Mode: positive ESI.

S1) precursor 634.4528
85.101|16 C6H13+ (*CCCCCC)
87.044|19 C4H7O2+
89.060|100 C4H9O2+ (*CCOCCO)
90.063|4
121.065|19 C8H9O+
131.070|8 C6H11O3+
133.086|72 C6H13O3+ (*CCOCCOCCO)
134.089|5
135.081|4 C9H11O+
147.080|10 C10H11O+
149.096|4 C10H13O+
163.112|4 C11H15O+
165.091|14 C10H13O2+
175.097|3 C8H15O4+
177.112|21 C8H17O4+ (*CCOCCOCCOCCO)
191.107|4 C12H15O2+
209.117|6 C12H17O3+
221.138|4 C10H21O5+ (*CCOCCOCCOCCOCCO)
247.205|25 C17H27O+ (*CCOc1ccc(CCCCCCCCC)cc1)
248.209|6
273.220|3 C19H29O+
291.231|33 C19H31O2+ (*CCOCCOc1ccc(CCCCCCCCC)cc1)
292.234|8
335.257|6 C21H35O3+ (*CCOCCOCCOc1ccc(CCCCCCCCC)cc1)
447.347|7
491.286|5 C24H43O10+ (*c1ccc(OCCOCCOCCOCCOCCOCCOCCOCCOCCO)cc1)
617.427|12 C33H61O10+ loss of NH3
618.428|6
634.452|6 C33H64NO10+ (precursor)
Annotation: Putatively Nonoxynol-9 (C33H60O10, [M+NH4]+): CCCCCCCCCc1ccc(OCCOCCOCCOCCOCCOCCOCCOCCOCCO)cc1 Isomers are not excluded. Class: Benzenoids > Phenol ethers. Observed at 377 s.

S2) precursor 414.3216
85.101|20 C6H13+
89.060|48
93.070|7 C7H9+
119.086|47 C9H11+
120.089|3
121.065|63 C8H9O+
122.068|6
133.086|26
135.080|4
147.080|6 C10H11O+
165.091|40 C10H13O2+
166.094|6
177.112|6
183.102|4 C10H15O3+
209.117|12 C12H17O3+
247.205|6
271.154|100 C14H23O5+
272.157|18
291.231|5
396.420|4
397.295|9 C23H41O5+ loss of NH3
Annotation: Likely formula C23H40O5 ([M+NH4]+, ion C23H44NO5+). Observed at 389 s.
Chance of each structure for C23H40O5 [M+NH4]+: nonoxynol 4, CCCCCCCCCc1ccc(OCCOCCOCCOCCO)cc1, p=0.08; CCCCCCC(C)(C)c1ccc(OCCOCCOCCOCCO)cc1, p=0.05; not listed, p=0.87

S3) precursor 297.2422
79.054|18 C6H7+
81.070|82 C6H9+
83.086|66 C6H11+
85.101|24 C6H13+
93.070|35 C7H9+
95.086|100 C7H11+
97.101|56 C7H13+
107.086|37 C8H11+
109.101|52 C8H13+
111.117|21 C8H15+
113.096|12 C7H13O+
119.085|12 C9H11+
121.101|63
123.117|30
133.101|21 C10H13+
135.117|40
137.132|19 C10H17+
141.127|17 C9H17O+
147.117|17 C11H15+
149.133|30 C11H17+
155.143|16 C10H19O+
161.133|15 C12H17+
163.148|15 C12H19+
167.143|14 C11H19O+
183.174|29 C12H23O+
197.154|20 C12H21O2+
233.227|23 C17H29+ loss of CH2O2 + H2O
243.211|13 C18H27+ loss of 3 H2O
245.226|22
251.237|93 C17H31O+ loss of CH2O2
252.240|23
256.263|11
261.221|20 C18H29O+ loss of 2 H2O
263.237|17
279.231|35 C18H31O2+ loss of H2O
297.241|11 C18H33O3+ (precursor)
Annotation: Ion formula C18H33O3+; adduct and structure open. Observed at 390 s.

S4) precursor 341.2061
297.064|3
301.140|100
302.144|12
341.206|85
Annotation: Unknown. Observed at 380 s.

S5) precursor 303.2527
75.044|3 C3H7O2+
81.070|35 C6H9+
83.086|15 C6H11+
85.101|42 C6H13+
86.105|4
89.060|3
91.054|5
95.086|69 C7H11+
96.089|6
97.101|21 C7H13+
103.075|3
109.101|40 C8H13+
110.105|4
111.117|17 C8H15+
123.117|21
137.132|11 C10H17+
193.195|5 C14H25+
211.206|43 C14H27O+ loss of C3H8O3
212.210|9
212.238|3
229.216|14 C14H29O2+ loss of C3H6O2
285.242|100 C17H33O3+ loss of H2O
286.245|25
Annotation: Level 3: C17H34O4 | [M+H]+ | MG 14:0 or isomer. The spectrum gives chain length, not branching or attachment site. Compound class: monoacylglycerol. Observed at 387 s.

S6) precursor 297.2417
79.054|8 C6H7+
81.070|41 C6H9+
83.086|23 C6H11+
85.101|80 C6H13+
91.054|11 C7H7+
93.070|18 C7H9+
95.086|42 C7H11+
97.065|8 C6H9O+
97.101|17 C7H13+
105.070|6 C8H9+
107.085|18 C8H11+
109.101|19 C8H13+
111.080|9 C7H11O+
113.096|100 C7H13O+
114.099|9
119.086|7 C9H11+
121.101|25
123.117|12
127.112|9 C8H15O+
133.101|44 C10H13+
135.117|22
137.132|6 C10H17+
147.117|7 C11H15+
149.096|10 C10H13O+
149.133|40 C11H17+
150.136|6
151.112|13 C10H15O+
153.127|7 C10H17O+
167.143|18 C11H19O+
181.159|10 C12H21O+
243.211|13 C18H27+ loss of 3 H2O
261.221|20 C18H29O+ loss of 2 H2O
279.231|62 C18H31O2+ loss of H2O
280.235|17
281.246|7
297.241|21 C18H33O3+ (precursor)
Annotation: Ion formula C18H33O3+; adduct and structure open. Class: Fatty Acyls. Observed at 383 s.

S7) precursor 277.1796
79.054|4
81.070|7 C6H9+
91.054|3
93.070|8 C7H9+
95.085|8 C7H11+
107.086|7 C8H11+
109.101|5 C8H13+
119.085|5 C9H11+
121.101|7
133.101|4 C10H13+
135.117|4
147.117|4
149.023|11 C8H5O3+
175.148|4 C13H19+
179.107|11 C11H15O2+ loss of C6H10O
235.169|100 C15H23O2+ loss of C2H2O
236.173|20
277.180|94 C17H25O3+ (precursor)
Annotation: Ion formula C17H25O3+; adduct and structure open. Observed at 372 s.

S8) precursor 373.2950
81.070|61 C6H9+
83.086|36 C6H11+
85.101|14 C6H13+
87.044|42 C4H7O2+
93.070|9 C7H9+
95.086|58 C7H11+
97.101|45 C7H13+
107.086|15 C8H11+
109.101|38 C8H13+
111.117|19 C8H15+
119.085|9 C9H11+
121.101|13
123.117|33
125.133|8 C9H17+
129.091|15 C7H13O2+
133.101|13 C10H13+
135.117|12
137.133|11 C10H17+
141.127|33 C9H17O+
147.119|10
149.133|8 C11H17+
155.143|21 C10H19O+
161.133|11 C12H17+
163.148|9 C12H19+
175.148|9 C13H19+
206.103|8
245.226|26 C18H29+
253.252|14 C17H33O+
263.237|23 C18H31O+
264.240|6
270.279|7
281.247|12 C18H33O2+ loss of C3H8O3
299.257|29 C18H35O3+ loss of C3H6O2
300.266|7
355.284|100 C21H39O4+ loss of H2O
356.288|30
Annotation: Ion formula C21H41O5+; adduct and structure open. Observed at 378 s.

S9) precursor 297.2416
79.054|17 C6H7+
81.070|82 C6H9+
83.086|44 C6H11+
85.065|13 C5H9O+
85.101|17 C6H13+
91.054|15 C7H7+
93.070|30 C7H9+
95.086|83 C7H11+
97.065|15 C6H9O+
97.101|34 C7H13+
99.080|77 C6H11O+
105.070|14 C8H9+
107.086|27 C8H11+
109.101|49 C8H13+
111.080|15 C7H11O+
113.096|16 C7H13O+
119.086|16 C9H11+
121.101|45
123.117|29
133.101|19 C10H13+
135.117|37
137.132|15 C10H17+
145.101|13 C11H13+
147.117|80 C11H15+
148.120|13
149.133|24 C11H17+
161.133|21 C12H17+
163.148|22 C12H19+
165.127|21 C11H17O+
181.159|14 C12H21O+
243.211|29 C18H27+ loss of 3 H2O
261.221|36 C18H29O+ loss of 2 H2O
279.231|100 C18H31O2+ loss of H2O
280.239|26
281.246|16
297.241|35 C18H33O3+ (precursor)
Annotation: Ion formula C18H33O3+; adduct and structure open. Observed at 378 s.

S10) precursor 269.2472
79.054|9 C6H7+
81.070|74 C6H9+
83.086|48 C6H11+
85.065|8 C5H9O+
85.101|14 C6H13+
93.070|19 C7H9+
95.085|100 C7H11+
97.065|27 C6H9O+
97.101|41 C7H13+
107.086|26 C8H11+
109.101|97 C8H13+
111.117|26 C8H15+
113.060|11 C6H9O2+
121.101|41
123.117|58
125.059|9
125.132|7 C9H17+
127.112|12 C8H15O+
133.101|11 C10H13+
135.117|35
137.132|34 C10H17+
139.112|7 C9H15O+
147.117|9 C11H15+
149.132|24
151.148|15 C11H19+
153.127|7 C10H17O+
161.132|8
163.148|16
177.164|10
191.179|20 C14H23+ loss of C3H10O2
205.195|7 C15H25+ loss of C2H8O2
207.211|15 C15H27+ loss of C2H6O2
217.195|29 C16H25+ loss of CH8O2
233.226|18 C17H29+ loss of 2 H2O
235.205|21 C16H27O+ loss of CH6O
251.201|15
Annotation: Ion formula C17H33O2+; adduct and structure open. Observed at 373 s.

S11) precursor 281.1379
81.034|12 C5H5O+
81.070|16 C6H9+
83.049|18 C5H7O+
83.086|20 C6H11+
85.028|21 C4H5O2+
85.101|9 C6H13+
91.039|34 C3H7O3+
91.055|5 C7H7+
93.070|8 C7H9+
95.086|19 C7H11+
97.065|6 C6H9O+
97.101|20 C7H13+
107.086|47 C8H11+
109.101|13 C8H13+
111.044|19 C6H7O2+
111.117|7 C8H15+
119.085|18 C9H11+
121.101|14
123.117|6
129.054|19 C6H9O3+
133.103|4
135.080|100 C9H11O+
135.118|13
136.084|10
139.112|5 C9H15O+
147.067|5
147.119|5
149.023|25 C8H5O3+
149.133|10 C11H17+
150.027|31
151.031|6
153.128|5 C10H17O+
163.150|7
245.226|8
247.242|8
263.237|6
Annotation: Ion formula C15H21O5+; adduct and structure open. Observed at 386 s.

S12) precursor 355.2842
81.070|37 C6H9+
83.086|26 C6H11+
85.101|11 C6H13+
93.071|8 C7H9+
95.086|55 C7H11+
97.101|25 C7H13+
107.087|7
109.101|36 C8H13+
111.117|10 C8H15+
117.055|100 C5H9O3+
118.059|7
119.086|12 C9H11+
121.066|9
121.103|13
123.117|17
133.103|6
135.118|9
137.134|8
145.101|12 C11H13+
147.119|8
149.134|7
151.113|4
156.140|5
161.135|5
163.150|5
171.118|5
189.130|9
245.230|8
257.214|6
263.237|10 C18H31O+ loss of C3H8O3
315.191|45
316.199|8
338.347|36
338.381|9
339.348|4
355.284|53 C21H39O4+ (precursor)
Annotation: Ion formula C21H39O4+; adduct and structure open. Observed at 391 s.

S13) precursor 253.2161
79.054|8 C6H7+
81.070|81 C6H9+
83.086|43 C6H11+
85.101|11 C6H13+
93.070|17 C7H9+
95.086|100 C7H11+
96.089|8
97.065|8 C6H9O+
97.101|35 C7H13+
107.085|20 C8H11+
109.101|65 C8H13+
111.082|8
111.117|21 C8H15+
119.085|8 C9H11+
121.101|30
123.117|37
125.096|7
127.112|12
133.101|10 C10H13+
135.117|27
137.132|16 C10H17+
139.112|8
147.117|9
149.133|16 C11H17+
151.148|7 C11H19+
161.132|7
163.148|12 C12H19+ loss of C4H10O2
177.164|8 C13H21+ loss of C3H8O2
193.195|9
207.210|14
217.195|29 C16H25+ loss of 2 H2O
219.211|17
235.206|29 C16H27O+ loss of H2O
236.210|8
237.221|7
253.216|16 C16H29O2+ (precursor)
Annotation: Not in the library, but it fragments like FA 20:2 offset by -56.0626 = -C4H8. 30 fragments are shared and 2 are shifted. That gives C16H28O2 ([M+H]+). Suggests C4H8 fewer (shorter chain). The link is tentative. Observed at 372 s.

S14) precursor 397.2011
83.049|11 C5H7O+
85.028|6 C4H5O2+
95.049|13 C6H7O+
101.023|18 C4H5O3+
107.085|29 C8H11+
111.044|8 C6H7O2+
113.060|4
119.086|100 C9H11+
120.089|11
121.065|4
129.055|8 C6H9O3+
133.065|33 C9H9O+
133.101|3
134.068|3
135.080|60 C9H11O+
136.084|7
145.101|6 C11H13+
149.096|5 C10H13O+
157.101|4 C12H13+
161.096|4 C11H13O+
171.117|5 C13H15+
184.073|3
199.112|5 C14H15O+
207.102|23 C12H15O3+
208.105|4
263.127|11 C15H19O4+
297.173|3
Annotation: Best ion formula, uncertain: C24H29O5+. Observed at 383 s.

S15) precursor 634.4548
85.101|18 C6H13+ (*CCCCCC)
87.044|17 C4H7O2+
89.060|100 C4H9O2+ (*CCOCCO)
90.063|5
121.065|25 C8H9O+
131.070|6 C6H11O3+
133.086|71 C6H13O3+ (*CCOCCOCCO)
134.089|4
135.080|8 C9H11O+
147.080|12 C10H11O+
149.096|9 C10H13O+
163.112|8 C11H15O+
165.055|4
165.091|13 C10H13O2+
175.096|3 C8H15O4+
177.112|22 C8H17O4+ (*CCOCCOCCOCCO)
191.107|3 C12H15O2+
209.117|6 C12H17O3+
221.138|4 C10H21O5+ (*CCOCCOCCOCCOCCO)
247.205|19 C17H27O+ (*CCOc1ccc(CCCCCCCCC)cc1)
248.208|4
267.122|4
283.117|4
291.231|31 C19H31O2+ (*CCOCCOc1ccc(CCCCCCCCC)cc1)
292.234|7
335.258|6 C21H35O3+ (*CCOCCOCCOc1ccc(CCCCCCCCC)cc1)
431.170|4
447.347|6
491.285|4 C24H43O10+ (*c1ccc(OCCOCCOCCOCCOCCOCCOCCOCCOCCO)cc1)
617.427|9 C33H61O10+ loss of NH3
618.431|5
634.455|6 C33H64NO10+ (precursor)
Annotation: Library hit: Nonoxynol-9; C33H60O10; [M+NH4]+; CCCCCCCCCc1ccc(OCCOCCOCCOCCOCCOCCOCCOCCOCCO)cc1. Stereochemistry is not determined. Class: Benzenoids / Phenol ethers. Observed at 388 s.

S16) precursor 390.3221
81.070|21 C6H9+
83.086|14 C6H11+
85.101|4
93.070|3
95.086|20 C7H11+
97.101|18 C7H13+
107.085|6 C8H11+
109.101|13 C8H13+
111.117|8 C8H15+
119.086|4
121.101|6
123.117|12
125.132|4
129.091|4 C7H13O2+
133.101|5 C10H13+
135.117|4
137.132|4 C10H17+
141.127|16 C9H17O+
147.117|5 C11H15+
149.023|62
150.027|4
155.143|8 C10H19O+
161.132|4 C12H17+
163.148|3
167.034|6
173.096|8 C12H13O+
175.148|4
245.226|12 C18H29+
253.253|6 C17H33O+
263.237|12 C18H31O+
281.247|7 C18H33O2+
299.257|23 C18H35O3+ loss of C3H9NO2
300.262|5
355.284|100 C21H39O4+ loss of H2O + NH3
356.288|31
357.291|3
Annotation: Likely formula C21H40O5 ([M+NH4]+, ion C21H44NO5+). Observed at 378 s.

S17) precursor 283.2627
79.054|16
81.070|83
83.086|88
85.065|10
85.101|61
89.060|15
93.070|38
95.086|100 C7H11+
97.065|33 C6H9O+
97.101|84 C7H13+
107.086|45 C8H11+
109.101|56 C8H13+
111.080|27 C7H11O+
111.117|33 C8H15+
115.075|12 C6H11O2+
121.101|61
123.117|33
125.096|29 C8H13O+
125.132|9 C9H17+
135.117|70
136.120|9
137.132|16 C10H17+
139.112|33 C9H15O+
149.133|56 C11H17+
151.148|10 C11H19+
153.127|26 C10H17O+
163.148|39
167.143|17 C11H19O+
177.164|26
181.159|16 C12H21O+
191.179|18
195.174|9 C13H23O+ loss of C5H12O
247.242|55 C18H31+ loss of 2 H2O
248.245|15
265.252|33 C18H33O+ loss of H2O
266.256|9
Annotation: Level 3: C18H34O2 | [M+H]+ | FA 18:1 or isomer. Double-bond position and branching are not determined. Class: fatty acid. Observed at 391 s.

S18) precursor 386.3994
81.070|17 C6H9+
83.086|10 C6H11+
85.028|5
85.101|3
88.076|3
95.086|19 C7H11+
97.101|8 C7H13+
109.101|11 C8H13+
111.117|3
114.091|4 C6H12NO+
119.085|7
123.117|5
129.091|6 C7H13O2+
132.102|44 C6H14NO2+
175.016|3
207.101|5
283.263|33
285.173|5
303.184|8
324.362|4 C22H46N+ loss of C2H6O2
331.130|6
338.378|21 C23H48N+ loss of CH4O2
339.381|6
345.238|5
350.378|13 C24H48N+ loss of 2 H2O
351.382|5
368.389|100 C24H50NO+ loss of H2O
369.392|32
386.399|35 C24H52NO2+ (precursor)
Annotation: Best ion formula, uncertain: C24H52NO2+. Observed at 389 s.

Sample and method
Organisms in the study include: Homo sapiens, Propionibacterium acnes
Mass spectrometer: Q Exactive
Preparation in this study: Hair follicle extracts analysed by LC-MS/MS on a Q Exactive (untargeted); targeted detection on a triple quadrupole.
Title: hair follicles propimycin detection
Keywords: skin, hair follicles, antibiotics, propimycin, cyclic peptide
